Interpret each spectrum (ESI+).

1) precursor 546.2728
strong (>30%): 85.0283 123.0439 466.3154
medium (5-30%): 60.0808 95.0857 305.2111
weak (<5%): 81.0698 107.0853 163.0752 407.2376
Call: C26H44NO9S+; most likely C26H43NO9S as [M+H]+. No structure assigned. Retention 5.7 min.
Candidates for C26H43NO9S [M+H]+, with the chance of each: C[N+](C)(C)CC(CC(=O)[O-])OC(=O)CCCCCCCCCCCCc1cc(O)cc(OS(=O)(=O)O)c1 (in silico) 22%; other 78%
Assigned peaks: 466.3154: C26H44NO6+; 305.2111: C19H29O3+; 163.0752: C10H11O2+; 123.0439: C7H7O2+; 95.0857: C7H11+; 85.0283: C4H5O2+; 81.0698: C6H9+; 60.0808: C3H10N+

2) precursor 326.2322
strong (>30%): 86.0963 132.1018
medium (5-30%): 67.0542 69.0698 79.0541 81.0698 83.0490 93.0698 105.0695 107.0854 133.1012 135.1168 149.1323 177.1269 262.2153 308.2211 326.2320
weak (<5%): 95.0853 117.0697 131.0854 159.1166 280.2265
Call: C18H32NO4+; most likely C18H31NO4 as [M+H]+. No structure assigned. Likely class: Carboxylic acids and derivatives. Retention 5.7 min.
Candidates for C18H31NO4 [M+H]+, with the chance of each: N-<9,10-dihydrojasmonoyl>-(S)-isoleucine, CCCCCC1C(=O)CCC1CC(=O)NC(C(=O)O)C(C)CC 21%; other 79%
Assigned peaks: 326.2320: C18H32NO4+ precursor; 308.2211: C18H30NO3+; 280.2265: C17H30NO2+; 177.1269: C12H17O+; 149.1323: C11H17+; 135.1168: C10H15+; 133.1012: C10H13+; 132.1018: C6H14NO2+; 131.0854: C10H11+; 107.0854: C8H11+; 105.0695: C8H9+; 95.0853: C7H11+; 93.0698: C7H9+; 86.0963: C5H12N+; 83.0490: C5H7O+; 81.0698: C6H9+; 79.0541: C6H7+; 69.0698: C5H9+; 67.0542: C5H7+

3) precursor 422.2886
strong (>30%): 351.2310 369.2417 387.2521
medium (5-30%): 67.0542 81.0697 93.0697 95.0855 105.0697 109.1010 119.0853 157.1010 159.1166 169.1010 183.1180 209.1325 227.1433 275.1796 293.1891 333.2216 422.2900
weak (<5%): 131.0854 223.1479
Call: Ion formula probably C24H40NO5+. Likely class: Steroids and steroid derivatives. Retention 5.7 min.
Assigned peaks: 422.2900: C24H40NO5+ precursor; 387.2521: C24H35O4+; 369.2417: C24H33O3+; 351.2310: C24H31O2+; 333.2216: C24H29O+; 293.1891: C21H25O+; 275.1796: C21H23+; 227.1433: C16H19O+; 223.1479: C17H19+; 209.1325: C16H17+; 169.1010: C13H13+; 159.1166: C12H15+; 157.1010: C12H13+; 131.0854: C10H11+; 119.0853: C9H11+; 109.1010: C8H13+; 105.0697: C8H9+; 95.0855: C7H11+; 93.0697: C7H9+; 81.0697: C6H9+; 67.0542: C5H7+

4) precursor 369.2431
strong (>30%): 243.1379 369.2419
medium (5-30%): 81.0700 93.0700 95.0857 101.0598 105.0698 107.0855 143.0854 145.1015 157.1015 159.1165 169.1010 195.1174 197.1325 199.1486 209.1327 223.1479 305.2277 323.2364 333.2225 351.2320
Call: The ion is C24H33O3+. Likely class: Steroids and steroid derivatives. Possibly formed in the source. Possibly an in-source product of scan 3. Retention 5.7 min.
Assigned peaks: 369.2419: C24H33O3+ precursor; 351.2320: C24H31O2+; 323.2364: C23H31O+; 243.1379: C16H19O2+; 223.1479: C17H19+; 209.1327: C16H17+; 199.1486: C15H19+; 197.1325: C15H17+; 195.1174: C15H15+; 169.1010: C13H13+; 159.1165: C12H15+; 157.1015: C12H13+; 145.1015: C11H13+; 143.0854: C11H11+; 107.0855: C8H11+; 105.0698: C8H9+; 101.0598: C5H9O2+; 95.0857: C7H11+; 93.0700: C7H9+; 81.0700: C6H9+

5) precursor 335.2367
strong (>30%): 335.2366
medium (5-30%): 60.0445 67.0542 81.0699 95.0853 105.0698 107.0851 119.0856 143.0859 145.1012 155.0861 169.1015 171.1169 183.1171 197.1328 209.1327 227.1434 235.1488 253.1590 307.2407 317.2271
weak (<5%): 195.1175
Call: Ion formula probably C24H31O+. Retention 5.8 min.
Assigned peaks: 335.2366: C24H31O+ precursor; 317.2271: C24H29+; 253.1590: C18H21O+; 235.1488: C18H19+; 227.1434: C16H19O+; 209.1327: C16H17+; 197.1328: C15H17+; 195.1175: C15H15+; 183.1171: C14H15+; 171.1169: C13H15+; 169.1015: C13H13+; 155.0861: C12H11+; 145.1012: C11H13+; 143.0859: C11H11+; 119.0856: C9H11+; 107.0851: C8H11+; 105.0698: C8H9+; 95.0853: C7H11+; 81.0699: C6H9+; 67.0542: C5H7+

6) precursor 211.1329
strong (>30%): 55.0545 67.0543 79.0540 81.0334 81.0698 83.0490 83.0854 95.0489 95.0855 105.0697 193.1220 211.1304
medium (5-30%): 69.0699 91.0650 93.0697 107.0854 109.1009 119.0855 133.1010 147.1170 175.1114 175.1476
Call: The ion is C12H19O3+. Retention 5.8 min.
Assigned peaks: 211.1304: C12H19O3+ precursor; 193.1220: C12H17O2+; 175.1114: C12H15O+; 147.1170: C11H15+; 133.1010: C10H13+; 119.0855: C9H11+; 109.1009: C8H13+; 107.0854: C8H11+; 105.0697: C8H9+; 95.0855: C7H11+; 95.0489: C6H7O+; 93.0697: C7H9+; 83.0854: C6H11+; 83.0490: C5H7O+; 81.0698: C6H9+; 81.0334: C5H5O+; 79.0540: C6H7+; 69.0699: C5H9+; 67.0543: C5H7+; 55.0545: C4H7+

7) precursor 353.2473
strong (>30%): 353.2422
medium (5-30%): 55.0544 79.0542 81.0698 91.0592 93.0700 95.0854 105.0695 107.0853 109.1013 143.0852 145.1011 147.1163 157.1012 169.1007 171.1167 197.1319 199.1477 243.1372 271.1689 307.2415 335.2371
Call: No confident match or formula. Retention 5.9 min.

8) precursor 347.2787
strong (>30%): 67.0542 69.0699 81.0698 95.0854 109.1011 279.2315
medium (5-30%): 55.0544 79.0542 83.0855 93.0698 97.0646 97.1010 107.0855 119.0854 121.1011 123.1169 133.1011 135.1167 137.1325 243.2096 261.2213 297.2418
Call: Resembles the [M+H]+ spectrum of Methyl 12-hydroxyoctadecanoate (CCCCCCC(O)CCCCCCCCCCC(=O)OC, m/z 315.2894); the precursor differs by +O2. So [M+H]+ of C19H38O5. Treat the relationship as a lead only. Retention 6.2 min.
Assigned peaks: 297.2418: C18H33O3+; 279.2315: C18H31O2+; 137.1325: C10H17+; 135.1167: C10H15+; 123.1169: C9H15+; 121.1011: C9H13+; 109.1011: C8H13+; 107.0855: C8H11+; 97.1010: C7H13+; 97.0646: C6H9O+; 95.0854: C7H11+; 93.0698: C7H9+; 83.0855: C6H11+; 81.0698: C6H9+; 79.0542: C6H7+; 69.0699: C5H9+; 67.0542: C5H7+; 55.0544: C4H7+

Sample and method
Organism or sample type: Mus musculus
MS platform: Q Exactive
Run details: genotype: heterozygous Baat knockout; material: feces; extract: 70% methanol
Title: BAAT knockout mouse metabolome
MassIVE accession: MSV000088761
